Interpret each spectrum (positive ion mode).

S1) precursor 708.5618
Large, > 25 %	227.2006 [C14H27O2+]
Small, ≤ 25 %	283.2625 [C18H35O2+]; 255.2316 [C16H31O2+]; 228.2038; 199.1691 [C12H23O2+]; 171.1379 [C10H19O2+]
-> Likely formula C38H74O10 ([M+NH4]+, ion C38H78NO10+). Class: Glycerolipids. RT 9.4 min.
Chance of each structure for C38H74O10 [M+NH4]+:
CCCCCCCCCCCC(=O)OCCOCCOCCOCCOCCOCCOCCOC(=O)CCCCCCCCCCC (0.48)
other (0.52)

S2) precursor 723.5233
Large, > 25 %	309.2781 [C20H37O2+]
Small, ≤ 25 %	310.2812; 177.1121; 135.1167; 133.0859; 121.1012; 119.0856; 109.1011; 107.0855; 97.1012; 95.0855 [C7H11+]; 93.0699; 89.0597 [C4H9O2+]; 87.0441; 83.0856; 81.0700 [C6H9+]; 69.0702 [C5H9+]; 67.0546; 57.0704; 55.0548
-> The ion is C38H75O12+. Class: Fatty Acyls. RT 8.1 min.

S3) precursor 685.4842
Large, > 25 %	685.4861 [precursor]; 59.0495 [C3H7O+]
Small, ≤ 25 %	457.2798; 447.3459 [C26H48NaO4+]; 341.3319; 340.3288; 339.3256 [C22H43O2+]; 233.1754 [C12H25O4+]; 215.1635 [C12H23O3+]; 175.1330 [C9H19O3+]; 173.1538 [C10H21O2+]; 171.1385; 158.1258; 157.1223 [C9H17O2+]; 117.0909 [C6H13O2+]; 115.0753 [C6H11O2+]; 101.0962 [C6H13O+]; 99.0803 [C6H11O+]; 97.0648; 89.0596; 87.0442; 81.0699 [C6H9+]; 81.0311 [C3H6NaO+]; 73.0651; 57.0339 [C3H5O+]
-> Likely formula C36H70O10 ([M+Na]+, ion C36H70NaO10+). Another ion of the same compound would help confirm this. RT 9.1 min.

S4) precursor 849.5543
Large, > 25 %	849.5545 [precursor]; 89.0597 [C4H9O2+]
Small, ≤ 25 %	791.5458 [C40H80NaO13+ (C2H2O2 lost)]; 539.2660 [C22H44NaO13+]; 481.2636; 451.2165; 447.3453; 419.2244 [C18H36NaO9+]; 375.1986 [C16H32NaO8+]; 363.1636; 319.1384 [C14H23O8+]; 312.2975; 311.2932 [C20H39O2+]; 275.1085; 227.1992; 177.1120 [C8H17O4+]; 157.1016 [C12H13+]; 145.1011 [C11H13+]; 133.1012; 133.0857; 121.1006 [C9H13+]; 119.0856 [C9H11+]; 109.1009 [C8H13+]; 107.0852 [C8H11+]; 105.0698 [C8H9+]; 95.0853 [C7H11+]; 93.0698 [C7H9+]; 91.0542 [C7H7+]; 87.0442 [C4H7O2+]; 85.1012 [C6H13+]; 81.0701 [C6H9+]; 79.0543 [C6H7+]; 71.0859 [C5H11+]; 67.0545 [C5H7+]; 59.0495 [C3H7O+]; 57.0703 [C4H9+]
-> Likely formula C42H82O15 ([M+Na]+, ion C42H82NaO15+). RT 8.5 min.
Chance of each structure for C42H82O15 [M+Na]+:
CCCCCCCCCCCCCCCCCC(=O)OCCOCCOCCOCCOCCOCCOCCOCCOCCOCCOCCOCC(=O)O (0.49)
other (0.51)

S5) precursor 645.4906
Large, > 25 %	645.4946 [precursor]
Small, ≤ 25 %	633.6381; 607.0278; 390.0595; 337.3566; 227.2006 [C14H27O2+]; 219.8577; 137.1632; 133.0861; 107.0073; 95.0853 [C7H11+]; 89.0597; 87.0439 [C4H7O2+]; 81.0316 [C3H6NaO+]; 71.0858 [C5H11+]; 59.0496 [C3H7O+]
-> Likely formula C34H70O9 ([M+Na]+, ion C34H70NaO9+). Class: Organooxygen compounds. Another ion of the same compound would help confirm this. RT 9.0 min.

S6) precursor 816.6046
Large, > 25 %	297.2781 [C19H37O2+]; 89.0597 [C4H9O2+]
Small, ≤ 25 %	298.2815; 177.1122; 133.0859; 95.0855; 87.0441 [C4H7O2+]; 81.0701; 71.0858; 59.0496; 57.0703
-> Likely formula C41H82O14 ([M+NH4]+, ion C41H86NO14+). RT 8.2 min.
Chance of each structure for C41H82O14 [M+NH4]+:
CCCCCCCCCCCCCCCCC(=O)OCCOCCOCCOCCOCCOCCOCCOCCOCCOCCOCCOCCO (in silico) (0.19)
other (0.81)

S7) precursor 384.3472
Large, > 25 %	384.3479 [precursor]; 324.3257 [C21H42NO+ (C2H4O2 lost)]; 268.2995 [C18H38N+]; 116.0706 [C5H10NO2+]
Small, ≤ 25 %	366.3367 [C23H44NO2+ (H2O lost)]; 356.3526 [C22H46NO2+ (CO lost)]; 325.3284; 306.3138; 296.3310; 294.3145 [C20H40N+ (C3H6O3 lost)]; 269.3032; 118.0863 [C5H12NO2+]; 117.0546 [C5H9O3+]; 111.1168 [C8H15+]; 109.1010; 100.0756 [C5H10NO+]; 99.0439 [C5H7O2+]; 98.0600 [C5H8NO+]; 97.1011 [C7H13+]; 95.0855 [C7H11+]; 87.0440 [C4H7O2+]; 86.0602 [C4H8NO+]; 85.1013 [C6H13+]; 83.0857 [C6H11+]; 82.0653 [C5H8N+]; 81.0700 [C6H9+]; 74.0603 [C3H8NO+]; 73.0287 [C3H5O2+]; 72.0447 [C3H6NO+]; 71.0858 [C5H11+]; 71.0494; 70.0654 [C4H8N+]; 69.0702 [C5H9+]; 58.0656 [C3H8N+]; 57.0703 [C4H9+]; 55.0546 [C4H7+]
-> Likely formula C23H45NO3 ([M+H]+, ion C23H46NO3+). RT 8.2 min.

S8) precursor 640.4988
Large, > 25 %	297.2782 [C19H37O2+]
Small, ≤ 25 %	311.2937; 298.2814; 177.1122; 133.0859; 89.0597 [C4H9O2+]; 87.0441 [C4H7O2+]; 85.1012; 71.0858; 57.0703
-> Likely formula C33H66O10 ([M+NH4]+, ion C33H70NO10+). Class: Fatty Acyls. RT 8.3 min.
Chance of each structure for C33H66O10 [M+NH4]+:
CCCCCCCCCCCCCCCCC(=O)OCCOCCOCCOCCOCCOCCOCCOCCO (in silico) (0.19)
other (0.81)

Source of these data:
Source: Homo sapiens
Acquired on: Q Exactive
Study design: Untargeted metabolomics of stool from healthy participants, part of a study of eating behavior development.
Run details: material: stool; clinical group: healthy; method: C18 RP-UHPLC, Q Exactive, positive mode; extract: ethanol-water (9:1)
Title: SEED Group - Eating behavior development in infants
Tags: Metabolomics
